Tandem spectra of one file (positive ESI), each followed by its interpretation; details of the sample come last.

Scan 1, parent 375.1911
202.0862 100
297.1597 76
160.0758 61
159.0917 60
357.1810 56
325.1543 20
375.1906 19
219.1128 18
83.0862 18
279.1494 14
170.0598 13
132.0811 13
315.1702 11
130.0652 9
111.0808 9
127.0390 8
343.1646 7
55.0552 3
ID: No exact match. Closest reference: 3-hydroxypentanoyl tryptophan, CCC(O)CC(=O)NC(Cc1c[nH]c2ccccc12)C(=O)O ([M+H]+ 305.1496), shifted by +70.0419 (+C4H6O). Ion C20H27N2O5+, neutral C20H26N2O5. The formula is firmer than the structure. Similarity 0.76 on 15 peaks. Energy setting: 27.5.
Peak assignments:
  m/z 375.1906 precursor
  m/z 357.1810 C20H25N2O4+ (loss of H2O)
  m/z 343.1646 C19H23N2O4+ (loss of CH4O)
  m/z 325.1543 C19H21N2O3+ (loss of CH6O2)
  m/z 315.1702 C18H23N2O3+ (loss of C2H4O2)
  m/z 297.1597 C18H21N2O2+ (loss of C2H6O3)
  m/z 219.1128 C12H15N2O2+
  m/z 202.0862 C12H12NO2+
  m/z 170.0598 C11H8NO+
  m/z 160.0758 C10H10NO+
  m/z 159.0917 C10H11N2+
  m/z 132.0811 C9H10N+
  m/z 130.0652 C9H8N+

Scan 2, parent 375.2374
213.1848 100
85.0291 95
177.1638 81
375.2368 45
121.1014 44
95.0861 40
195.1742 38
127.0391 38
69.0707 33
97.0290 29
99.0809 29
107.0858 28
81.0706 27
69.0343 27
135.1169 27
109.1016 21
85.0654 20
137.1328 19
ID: Composition C19H35O7+; not identified further. Energy setting: 27.5.
Peak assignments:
  m/z 375.2368 precursor
  m/z 213.1848 C13H25O2+
  m/z 195.1742 C13H23O+
  m/z 177.1638 C13H21+
  m/z 137.1328 C10H17+
  m/z 135.1169 C10H15+
  m/z 127.0391 C6H7O3+
  m/z 121.1014 C9H13+
  m/z 109.1016 C8H13+
  m/z 107.0858 C8H11+
  m/z 99.0809 C6H11O+
  m/z 97.0290 C5H5O2+
  m/z 95.0861 C7H11+
  m/z 85.0654 C5H9O+
  m/z 85.0291 C4H5O2+
  m/z 81.0706 C6H9+
  m/z 69.0707 C5H9+
  m/z 69.0343 C4H5O+

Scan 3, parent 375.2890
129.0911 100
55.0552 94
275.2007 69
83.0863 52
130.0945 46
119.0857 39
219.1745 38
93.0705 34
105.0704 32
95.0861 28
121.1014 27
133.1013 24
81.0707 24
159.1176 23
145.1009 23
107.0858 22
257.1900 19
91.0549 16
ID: Composition C24H39O3+; not identified further. Energy setting: 27.5.
Peak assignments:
  m/z 275.2007 C18H27O2+
  m/z 257.1900 C18H25O+
  m/z 219.1745 C15H23O+
  m/z 159.1176 C12H15+
  m/z 145.1009 C11H13+
  m/z 133.1013 C10H13+
  m/z 129.0911 C7H13O2+
  m/z 121.1014 C9H13+
  m/z 119.0857 C9H11+
  m/z 107.0858 C8H11+
  m/z 105.0704 C8H9+
  m/z 95.0861 C7H11+
  m/z 93.0705 C7H9+
  m/z 91.0549 C7H7+
  m/z 83.0863 C6H11+
  m/z 81.0707 C6H9+
  m/z 55.0552 C4H7+

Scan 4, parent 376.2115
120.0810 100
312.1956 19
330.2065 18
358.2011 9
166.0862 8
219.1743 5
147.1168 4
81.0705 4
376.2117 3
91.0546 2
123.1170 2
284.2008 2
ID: Ion C21H30NO5+, likely [M+H]+ of C21H29NO5; structure open. Class: Carboxylic acids and derivatives. Energy setting: 27.5.
Peak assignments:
  m/z 376.2117 precursor
  m/z 358.2011 C21H28NO4+ (loss of H2O)
  m/z 330.2065 C20H28NO3+ (loss of CH2O2)
  m/z 312.1956 C20H26NO2+ (loss of CH2O2 + H2O)
  m/z 219.1743 C15H23O+
  m/z 166.0862 C9H12NO2+
  m/z 147.1168 C11H15+
  m/z 120.0810 C8H10N+
  m/z 81.0705 C6H9+

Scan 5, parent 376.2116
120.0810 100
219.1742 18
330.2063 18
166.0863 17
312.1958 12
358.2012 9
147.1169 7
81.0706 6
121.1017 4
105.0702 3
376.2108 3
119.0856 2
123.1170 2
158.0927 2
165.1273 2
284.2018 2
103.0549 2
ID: Ion C21H30NO5+, likely [M+H]+ of C21H29NO5; structure open. Class: Carboxylic acids and derivatives. Energy setting: 27.5.
Peak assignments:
  m/z 376.2108 precursor
  m/z 358.2012 C21H28NO4+ (loss of H2O)
  m/z 330.2063 C20H28NO3+ (loss of CH2O2)
  m/z 312.1958 C20H26NO2+ (loss of CH2O2 + H2O)
  m/z 219.1742 C15H23O+
  m/z 166.0863 C9H12NO2+
  m/z 147.1169 C11H15+
  m/z 120.0810 C8H10N+
  m/z 81.0706 C6H9+

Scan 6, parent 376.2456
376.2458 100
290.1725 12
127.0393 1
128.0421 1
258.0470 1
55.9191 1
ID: Composition C20H35NNaO4+; not identified further. Energy setting: 27.5.
Peak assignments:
  m/z 376.2458 precursor
  m/z 290.1725 C15H25NNaO3+ (loss of C5H10O)
  m/z 127.0393 C6H7O3+

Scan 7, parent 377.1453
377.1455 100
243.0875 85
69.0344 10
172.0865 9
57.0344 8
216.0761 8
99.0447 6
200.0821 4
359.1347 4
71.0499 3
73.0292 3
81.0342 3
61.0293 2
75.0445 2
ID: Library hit: Riboflavin; C17H20N4O6; [M+H]+; Cc1cc2nc3c(=O)[nH]c(=O)nc-3n(CC(O)C(O)C(O)CO)c2cc1C. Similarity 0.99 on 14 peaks. Energy setting: 27.5.
Peak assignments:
  m/z 377.1455 precursor
  m/z 359.1347 C17H19N4O5+ (loss of H2O)
  m/z 216.0761 C11H10N3O2+
  m/z 200.0821 C11H10N3O+
  m/z 172.0865 C10H10N3+
  m/z 99.0447 C5H7O2+
  m/z 81.0342 C5H5O+
  m/z 75.0445 C3H7O2+
  m/z 73.0292 C3H5O2+
  m/z 71.0499 C4H7O+
  m/z 69.0344 C4H5O+
  m/z 61.0293 C2H5O2+
  m/z 57.0344 C3H5O+

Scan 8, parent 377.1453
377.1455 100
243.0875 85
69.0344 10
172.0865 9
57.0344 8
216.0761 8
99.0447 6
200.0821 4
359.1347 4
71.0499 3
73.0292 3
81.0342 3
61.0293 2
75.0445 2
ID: Level 2: Riboflavin | C17H20N4O6 | [M+H]+ | n1(CC(O)C(O)C(O)CO)c2nc(=O)[nH]c(=O)c-2nc2cc(C)c(C)cc21. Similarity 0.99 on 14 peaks. Energy setting: 27.5.
Peak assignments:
  m/z 377.1455 precursor
  m/z 359.1347 C17H19N4O5+ (loss of H2O)
  m/z 216.0761 C11H10N3O2+
  m/z 200.0821 C11H10N3O+
  m/z 172.0865 C10H10N3+
  m/z 99.0447 C5H7O2+
  m/z 81.0342 C5H5O+
  m/z 75.0445 C3H7O2+
  m/z 73.0292 C3H5O2+
  m/z 71.0499 C4H7O+
  m/z 69.0344 C4H5O+
  m/z 61.0293 C2H5O2+
  m/z 57.0344 C3H5O+

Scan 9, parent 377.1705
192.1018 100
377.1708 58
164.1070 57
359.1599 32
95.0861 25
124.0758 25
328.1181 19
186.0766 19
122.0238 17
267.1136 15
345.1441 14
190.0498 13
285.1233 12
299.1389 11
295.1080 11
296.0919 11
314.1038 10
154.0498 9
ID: Ion C19H25N2O6+, likely [M+H]+ of C19H24N2O6; structure open. Energy setting: 27.5.
Peak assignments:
  m/z 377.1708 precursor
  m/z 359.1599 C19H23N2O5+ (loss of H2O)
  m/z 345.1441 C18H21N2O5+ (loss of CH4O)
  m/z 328.1181 C18H18NO5+ (loss of CH7NO)
  m/z 314.1038 C17H16NO5+ (loss of C2H9NO)
  m/z 299.1389 C17H19N2O3+ (loss of C2H6O3)
  m/z 296.0919 C17H14NO4+ (loss of C2H11NO2)
  m/z 295.1080 C17H15N2O3+ (loss of C2H10O3)
  m/z 285.1233 C16H17N2O3+ (loss of C3H8O3)
  m/z 267.1136 C16H15N2O2+
  m/z 192.1018 C11H14NO2+
  m/z 190.0498 C10H8NO3+
  m/z 186.0766 C8H12NO4+
  m/z 164.1070 C10H14NO+
  m/z 154.0498 C7H8NO3+
  m/z 124.0758 C7H10NO+
  m/z 122.0238 C6H4NO2+
  m/z 95.0861 C7H11+

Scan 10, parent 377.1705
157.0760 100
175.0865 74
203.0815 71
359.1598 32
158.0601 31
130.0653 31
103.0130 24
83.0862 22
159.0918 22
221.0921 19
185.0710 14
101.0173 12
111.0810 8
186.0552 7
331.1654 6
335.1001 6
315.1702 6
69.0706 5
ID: Ion C19H25N2O6+, likely [M+H]+ of C19H24N2O6; structure open. Energy setting: 27.5.
Peak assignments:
  m/z 359.1598 C19H23N2O5+ (loss of H2O)
  m/z 331.1654 C18H23N2O4+ (loss of CH2O2)
  m/z 315.1702 C18H23N2O3+ (loss of CH2O3)
  m/z 221.0921 C11H13N2O3+
  m/z 203.0815 C11H11N2O2+
  m/z 186.0552 C11H8NO2+
  m/z 185.0710 C11H9N2O+
  m/z 175.0865 C10H11N2O+
  m/z 159.0918 C10H11N2+
  m/z 158.0601 C10H8NO+
  m/z 157.0760 C10H9N2+
  m/z 130.0653 C9H8N+
  m/z 111.0810 C7H11O+
  m/z 103.0130 C2H3N2O3+
  m/z 83.0862 C6H11+
  m/z 69.0706 C5H9+

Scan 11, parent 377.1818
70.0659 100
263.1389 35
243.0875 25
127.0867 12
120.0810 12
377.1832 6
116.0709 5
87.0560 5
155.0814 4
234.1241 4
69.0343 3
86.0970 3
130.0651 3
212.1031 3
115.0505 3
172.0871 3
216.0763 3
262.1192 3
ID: Ion C18H25N4O5+, likely [M+H]+ of C18H24N4O5; structure open. Class: Polypeptides. Energy setting: 27.5.
Peak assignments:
  m/z 377.1832 precursor
  m/z 263.1389 C14H19N2O3+
  m/z 243.0875 C12H11N4O2+
  m/z 155.0814 C7H11N2O2+
  m/z 127.0867 C6H11N2O+
  m/z 120.0810 C8H10N+
  m/z 116.0709 C5H10NO2+
  m/z 87.0560 C3H7N2O+
  m/z 70.0659 C4H8N+
Ranked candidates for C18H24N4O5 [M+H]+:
  NCC(=O)NCC(=O)N1CCCC1C(=O)NC(Cc1ccccc1)C(=O)O (in silico) 19%
  NCC(=O)NCC(=O)NC(Cc1ccccc1)C(=O)N1CCCC1C(=O)O 5%
  other 76%

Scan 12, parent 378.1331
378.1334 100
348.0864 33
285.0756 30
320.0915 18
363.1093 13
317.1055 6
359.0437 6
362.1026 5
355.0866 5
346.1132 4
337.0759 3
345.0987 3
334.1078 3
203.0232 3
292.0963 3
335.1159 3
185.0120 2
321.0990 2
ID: Composition C22H20NO5+; not identified further. Energy setting: 27.5.
Peak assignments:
  m/z 378.1334 precursor
  m/z 362.1026 C21H16NO5+ (loss of CH4)
  m/z 348.0864 C20H14NO5+ (loss of C2H6)
  m/z 334.1078 C20H16NO4+ (loss of C2H4O)
  m/z 320.0915 C19H14NO4+ (loss of C3H6O)
  m/z 317.1055 C20H15NO3+•
  m/z 292.0963 C18H14NO3+ (loss of C4H6O2)
  m/z 285.0756 C16H13O5+ (loss of C6H7N)

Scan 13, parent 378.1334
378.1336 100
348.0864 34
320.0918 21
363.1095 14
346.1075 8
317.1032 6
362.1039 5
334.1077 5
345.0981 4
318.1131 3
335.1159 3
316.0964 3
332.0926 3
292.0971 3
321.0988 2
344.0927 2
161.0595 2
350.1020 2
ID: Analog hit: 13-Methylberberine | COc1ccc2c(C)c3[n+](cc2c1OC)CCc1cc2c(cc1-3)OCO2 | [M]+ | delta +27.9949 | +CO. Ion formula C22H20NO5+. The scaffold is a hypothesis. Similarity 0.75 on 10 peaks. Energy setting: 27.5.
Peak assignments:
  m/z 378.1336 precursor
  m/z 363.1095 C21H17NO5+•
  m/z 362.1039 C21H16NO5+ (loss of CH4)
  m/z 348.0864 C20H14NO5+ (loss of C2H6)
  m/z 346.1075 C21H16NO4+ (loss of CH4O)
  m/z 334.1077 C20H16NO4+ (loss of C2H4O)
  m/z 332.0926 C20H14NO4+ (loss of C2H6O)
  m/z 320.0918 C19H14NO4+ (loss of C3H6O)
  m/z 318.1131 C20H16NO3+ (loss of C2H4O2)
  m/z 316.0964 C20H14NO3+ (loss of C2H6O2)
  m/z 292.0971 C18H14NO3+ (loss of C4H6O2)

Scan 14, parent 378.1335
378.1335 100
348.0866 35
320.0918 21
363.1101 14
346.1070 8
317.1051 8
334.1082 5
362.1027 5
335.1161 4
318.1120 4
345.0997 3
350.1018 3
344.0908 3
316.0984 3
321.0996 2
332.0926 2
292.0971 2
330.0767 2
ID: Composition C22H20NO5+; not identified further. Energy setting: 27.5.
Peak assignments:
  m/z 378.1335 precursor
  m/z 363.1101 C21H17NO5+•
  m/z 362.1027 C21H16NO5+ (loss of CH4)
  m/z 350.1018 C20H16NO5+ (loss of C2H4)
  m/z 348.0866 C20H14NO5+ (loss of C2H6)
  m/z 346.1070 C21H16NO4+ (loss of CH4O)
  m/z 335.1161 C20H17NO4+•
  m/z 334.1082 C20H16NO4+ (loss of C2H4O)
  m/z 332.0926 C20H14NO4+ (loss of C2H6O)
  m/z 330.0767 C20H12NO4+ (loss of C2H8O)
  m/z 320.0918 C19H14NO4+ (loss of C3H6O)
  m/z 318.1120 C20H16NO3+ (loss of C2H4O2)
  m/z 317.1051 C20H15NO3+•
  m/z 316.0984 C20H14NO3+ (loss of C2H6O2)
  m/z 292.0971 C18H14NO3+ (loss of C4H6O2)

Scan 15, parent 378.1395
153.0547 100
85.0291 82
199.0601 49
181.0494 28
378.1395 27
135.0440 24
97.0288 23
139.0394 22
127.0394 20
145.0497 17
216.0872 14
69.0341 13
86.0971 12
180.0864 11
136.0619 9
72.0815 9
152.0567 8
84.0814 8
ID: Composition C15H24NO10+; not identified further. Energy setting: 27.5.
Peak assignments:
  m/z 378.1395 precursor
  m/z 216.0872 C9H14NO5+
  m/z 199.0601 C9H11O5+
  m/z 181.0494 C9H9O4+
  m/z 180.0864 C6H14NO5+
  m/z 153.0547 C8H9O3+
  m/z 145.0497 C6H9O4+
  m/z 139.0394 C7H7O3+
  m/z 135.0440 C8H7O2+
  m/z 127.0394 C6H7O3+
  m/z 97.0288 C5H5O2+
  m/z 85.0291 C4H5O2+
  m/z 69.0341 C4H5O+

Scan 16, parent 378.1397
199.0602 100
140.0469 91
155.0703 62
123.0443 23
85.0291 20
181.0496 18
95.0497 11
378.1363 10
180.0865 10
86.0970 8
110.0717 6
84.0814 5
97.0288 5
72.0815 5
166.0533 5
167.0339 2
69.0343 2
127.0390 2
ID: Composition C15H24NO10+; not identified further. Class: Tannins. Energy setting: 27.5.
Peak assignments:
  m/z 378.1363 precursor
  m/z 199.0602 C9H11O5+
  m/z 181.0496 C9H9O4+
  m/z 180.0865 C6H14NO5+
  m/z 155.0703 C8H11O3+
  m/z 140.0469 C7H8O3+•
  m/z 123.0443 C7H7O2+
  m/z 97.0288 C5H5O2+
  m/z 95.0497 C6H7O+
  m/z 85.0291 C4H5O2+

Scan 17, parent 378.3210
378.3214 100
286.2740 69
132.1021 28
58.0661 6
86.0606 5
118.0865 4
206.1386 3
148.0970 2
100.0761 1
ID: Composition C20H44NO5+; not identified further. Energy setting: 27.5.
Peak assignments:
  m/z 378.3214 precursor
  m/z 286.2740 C17H36NO2+ (loss of C3H8O3)
  m/z 132.1021 C6H14NO2+
  m/z 118.0865 C5H12NO2+
  m/z 86.0606 C4H8NO+
  m/z 58.0661 C3H8N+

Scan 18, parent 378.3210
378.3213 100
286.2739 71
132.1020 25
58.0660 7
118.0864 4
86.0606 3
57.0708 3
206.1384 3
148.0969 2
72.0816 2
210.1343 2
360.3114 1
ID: Composition C20H44NO5+; not identified further. Energy setting: 27.5.
Peak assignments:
  m/z 378.3213 precursor
  m/z 286.2739 C17H36NO2+ (loss of C3H8O3)
  m/z 132.1020 C6H14NO2+
  m/z 118.0864 C5H12NO2+
  m/z 58.0660 C3H8N+

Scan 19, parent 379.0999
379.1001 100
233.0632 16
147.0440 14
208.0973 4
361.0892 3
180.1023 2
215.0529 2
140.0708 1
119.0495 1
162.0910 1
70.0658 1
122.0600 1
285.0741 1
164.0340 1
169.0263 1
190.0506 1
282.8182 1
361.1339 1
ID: Ion C16H20NaO9+, likely [M+Na]+ of C16H20O9; structure open. Energy setting: 27.5.
Peak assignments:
  m/z 379.1001 precursor
  m/z 361.0892 C16H18NaO8+ (loss of H2O)
  m/z 285.0741 C14H14NaO5+ (loss of C2H6O4)
  m/z 233.0632 C7H14NaO7+
  m/z 215.0529 C7H12NaO6+
  m/z 169.0263 C9H6NaO2+
  m/z 147.0440 C9H7O2+
  m/z 119.0495 C8H7O+

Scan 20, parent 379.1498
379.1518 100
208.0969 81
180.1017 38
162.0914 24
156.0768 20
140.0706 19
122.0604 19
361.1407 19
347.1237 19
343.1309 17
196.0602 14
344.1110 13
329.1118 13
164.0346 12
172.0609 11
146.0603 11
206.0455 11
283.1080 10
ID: Composition C18H23N2O7+; not identified further. Energy setting: 27.5.
Peak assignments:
  m/z 379.1518 precursor
  m/z 361.1407 C18H21N2O6+ (loss of H2O)
  m/z 347.1237 C17H19N2O6+ (loss of CH4O)
  m/z 283.1080 C16H15N2O3+ (loss of C2H8O4)
  m/z 208.0969 C11H14NO3+
  m/z 206.0455 C10H8NO4+
  m/z 196.0602 C9H10NO4+
  m/z 180.1017 C10H14NO2+
  m/z 172.0609 C7H10NO4+
  m/z 164.0346 C8H6NO3+
  m/z 162.0914 C10H12NO+
  m/z 146.0603 C9H8NO+
  m/z 140.0706 C7H10NO2+
  m/z 122.0604 C7H8NO+

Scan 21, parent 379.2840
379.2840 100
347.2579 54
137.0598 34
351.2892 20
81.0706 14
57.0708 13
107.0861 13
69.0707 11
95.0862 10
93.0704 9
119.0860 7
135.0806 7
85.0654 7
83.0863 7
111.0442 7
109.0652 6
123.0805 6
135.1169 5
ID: Composition C23H39O4+; not identified further. Energy setting: 27.5.
Peak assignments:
  m/z 379.2840 precursor
  m/z 351.2892 C22H39O3+ (loss of CO)
  m/z 347.2579 C22H35O3+ (loss of CH4O)
  m/z 137.0598 C8H9O2+
  m/z 135.1169 C10H15+
  m/z 135.0806 C9H11O+
  m/z 123.0805 C8H11O+
  m/z 119.0860 C9H11+
  m/z 111.0442 C6H7O2+
  m/z 109.0652 C7H9O+
  m/z 107.0861 C8H11+
  m/z 95.0862 C7H11+
  m/z 93.0704 C7H9+
  m/z 85.0654 C5H9O+
  m/z 83.0863 C6H11+
  m/z 81.0706 C6H9+
  m/z 69.0707 C5H9+
  m/z 57.0708 C4H9+

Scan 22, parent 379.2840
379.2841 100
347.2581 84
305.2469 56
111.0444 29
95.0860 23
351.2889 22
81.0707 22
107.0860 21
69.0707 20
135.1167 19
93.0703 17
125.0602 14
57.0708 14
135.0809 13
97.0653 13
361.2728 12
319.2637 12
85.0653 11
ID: Composition C23H39O4+; not identified further. Energy setting: 27.5.
Peak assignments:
  m/z 379.2841 precursor
  m/z 351.2889 C22H39O3+ (loss of CO)
  m/z 347.2581 C22H35O3+ (loss of CH4O)
  m/z 319.2637 C21H35O2+ (loss of C2H4O2)
  m/z 135.1167 C10H15+
  m/z 135.0809 C9H11O+
  m/z 125.0602 C7H9O2+
  m/z 111.0444 C6H7O2+
  m/z 107.0860 C8H11+
  m/z 97.0653 C6H9O+
  m/z 95.0860 C7H11+
  m/z 93.0703 C7H9+
  m/z 85.0653 C5H9O+
  m/z 81.0707 C6H9+
  m/z 69.0707 C5H9+
  m/z 57.0708 C4H9+

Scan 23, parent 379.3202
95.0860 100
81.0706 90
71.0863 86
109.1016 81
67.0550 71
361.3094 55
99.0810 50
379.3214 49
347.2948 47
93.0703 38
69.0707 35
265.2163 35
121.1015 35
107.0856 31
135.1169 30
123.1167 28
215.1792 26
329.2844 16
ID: Composition C24H43O3+; not identified further. Energy setting: 27.5.
Peak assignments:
  m/z 379.3214 precursor
  m/z 361.3094 C24H41O2+ (loss of H2O)
  m/z 347.2948 C23H39O2+ (loss of CH4O)
  m/z 329.2844 C23H37O+ (loss of CH6O2)
  m/z 265.2163 C17H29O2+
  m/z 135.1169 C10H15+
  m/z 123.1167 C9H15+
  m/z 121.1015 C9H13+
  m/z 109.1016 C8H13+
  m/z 107.0856 C8H11+
  m/z 99.0810 C6H11O+
  m/z 95.0860 C7H11+
  m/z 93.0703 C7H9+
  m/z 81.0706 C6H9+
  m/z 71.0863 C5H11+
  m/z 69.0707 C5H9+
  m/z 67.0550 C5H7+

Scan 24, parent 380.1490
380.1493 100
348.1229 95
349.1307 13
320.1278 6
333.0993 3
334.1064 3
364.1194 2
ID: Best ion formula, uncertain: C22H22NO5+. Energy setting: 27.5.
Peak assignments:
  m/z 380.1493 precursor
  m/z 349.1307 C21H19NO4+•
  m/z 348.1229 C21H18NO4+ (loss of CH4O)
  m/z 320.1278 C20H18NO3+ (loss of C2H4O2)

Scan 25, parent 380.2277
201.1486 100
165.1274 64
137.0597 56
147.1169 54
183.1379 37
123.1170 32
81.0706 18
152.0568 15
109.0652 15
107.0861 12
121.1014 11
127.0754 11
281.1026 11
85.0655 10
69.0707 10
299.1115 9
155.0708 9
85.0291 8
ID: Ion C17H34NO8+, likely [M+NH4]+ of C17H30O8; structure open. Class: Fatty Acyls. Energy setting: 27.5.
Peak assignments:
  m/z 201.1486 C11H21O3+
  m/z 183.1379 C11H19O2+
  m/z 165.1274 C11H17O+
  m/z 155.0708 C8H11O3+
  m/z 147.1169 C11H15+
  m/z 137.0597 C8H9O2+
  m/z 127.0754 C7H11O2+
  m/z 123.1170 C9H15+
  m/z 121.1014 C9H13+
  m/z 109.0652 C7H9O+
  m/z 107.0861 C8H11+
  m/z 85.0655 C5H9O+
  m/z 85.0291 C4H5O2+
  m/z 81.0706 C6H9+
  m/z 69.0707 C5H9+
Ranked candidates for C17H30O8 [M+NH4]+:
  CC(CCCCCC1CCC(=O)O1)OC1OC(CO)C(O)C(O)C1O (in silico) 6%
  CCC(CCCC1CC1CC(=O)O)OC1OC(CO)C(O)C(O)C1O 4%
  other 90%

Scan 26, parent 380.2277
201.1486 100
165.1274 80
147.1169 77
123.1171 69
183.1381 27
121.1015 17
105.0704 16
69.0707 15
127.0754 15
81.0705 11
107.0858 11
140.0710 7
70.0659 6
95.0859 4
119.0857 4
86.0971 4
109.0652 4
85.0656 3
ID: Ion C17H34NO8+, likely [M+NH4]+ of C17H30O8; structure open. Class: Fatty Acyls. Energy setting: 27.5.
Peak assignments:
  m/z 201.1486 C11H21O3+
  m/z 183.1381 C11H19O2+
  m/z 165.1274 C11H17O+
  m/z 147.1169 C11H15+
  m/z 127.0754 C7H11O2+
  m/z 123.1171 C9H15+
  m/z 121.1015 C9H13+
  m/z 119.0857 C9H11+
  m/z 107.0858 C8H11+
  m/z 105.0704 C8H9+
  m/z 95.0859 C7H11+
  m/z 81.0705 C6H9+
  m/z 69.0707 C5H9+
Ranked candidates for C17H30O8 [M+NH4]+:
  CC(CCCCCC1CCC(=O)O1)OC1OC(CO)C(O)C(O)C1O (in silico) 6%
  CCC(CCCC1CC1CC(=O)O)OC1OC(CO)C(O)C(O)C1O 4%
  other 90%

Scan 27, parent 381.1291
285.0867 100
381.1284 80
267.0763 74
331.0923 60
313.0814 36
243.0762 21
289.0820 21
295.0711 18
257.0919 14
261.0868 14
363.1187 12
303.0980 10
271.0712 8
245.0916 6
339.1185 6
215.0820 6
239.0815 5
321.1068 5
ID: Ion C17H21N2O8+, likely [M+H]+ of C17H20N2O8; structure open. Energy setting: 27.5.
Peak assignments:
  m/z 381.1284 precursor
  m/z 363.1187 C17H19N2O7+ (loss of H2O)
  m/z 339.1185 C15H19N2O7+ (loss of C2H2O)
  m/z 331.0923 C16H15N2O6+ (loss of CH6O2)
  m/z 313.0814 C16H13N2O5+ (loss of CH8O3)
  m/z 303.0980 C15H15N2O5+ (loss of C2H6O3)
  m/z 295.0711 C16H11N2O4+ (loss of CH10O4)
  m/z 289.0820 C14H13N2O5+ (loss of C3H8O3)
  m/z 285.0867 C15H13N2O4+ (loss of C2H8O4)
  m/z 271.0712 C14H11N2O4+
  m/z 267.0763 C15H11N2O3+
  m/z 261.0868 C13H13N2O4+
  m/z 257.0919 C14H13N2O3+
  m/z 245.0916 C13H13N2O3+
  m/z 243.0762 C13H11N2O3+
  m/z 239.0815 C14H11N2O2+
  m/z 215.0820 C12H11N2O2+

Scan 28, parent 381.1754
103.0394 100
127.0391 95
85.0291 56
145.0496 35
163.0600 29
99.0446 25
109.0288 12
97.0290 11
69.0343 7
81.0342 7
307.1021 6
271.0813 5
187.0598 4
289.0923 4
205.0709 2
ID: Ion C16H29O10+, likely [M+H]+ of C16H28O10; structure open. Energy setting: 27.5.
Peak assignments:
  m/z 307.1021 C12H19O9+ (loss of C4H10O)
  m/z 163.0600 C6H11O5+
  m/z 145.0496 C6H9O4+
  m/z 127.0391 C6H7O3+
  m/z 109.0288 C6H5O2+
  m/z 103.0394 C4H7O3+
  m/z 99.0446 C5H7O2+
  m/z 97.0290 C5H5O2+
  m/z 85.0291 C4H5O2+
  m/z 81.0342 C5H5O+
  m/z 69.0343 C4H5O+

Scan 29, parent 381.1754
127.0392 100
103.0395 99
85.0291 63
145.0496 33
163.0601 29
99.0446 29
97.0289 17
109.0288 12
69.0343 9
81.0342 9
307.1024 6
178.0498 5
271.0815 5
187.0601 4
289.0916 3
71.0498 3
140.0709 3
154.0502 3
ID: Ion C16H29O10+, likely [M+H]+ of C16H28O10; structure open. Energy setting: 27.5.
Peak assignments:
  m/z 307.1024 C12H19O9+ (loss of C4H10O)
  m/z 187.0601 C8H11O5+
  m/z 163.0601 C6H11O5+
  m/z 145.0496 C6H9O4+
  m/z 127.0392 C6H7O3+
  m/z 109.0288 C6H5O2+
  m/z 103.0395 C4H7O3+
  m/z 99.0446 C5H7O2+
  m/z 97.0289 C5H5O2+
  m/z 85.0291 C4H5O2+
  m/z 81.0342 C5H5O+
  m/z 69.0343 C4H5O+

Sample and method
Study organism: Astragalus membranaceus
Acquired on: Q Exactive
Study: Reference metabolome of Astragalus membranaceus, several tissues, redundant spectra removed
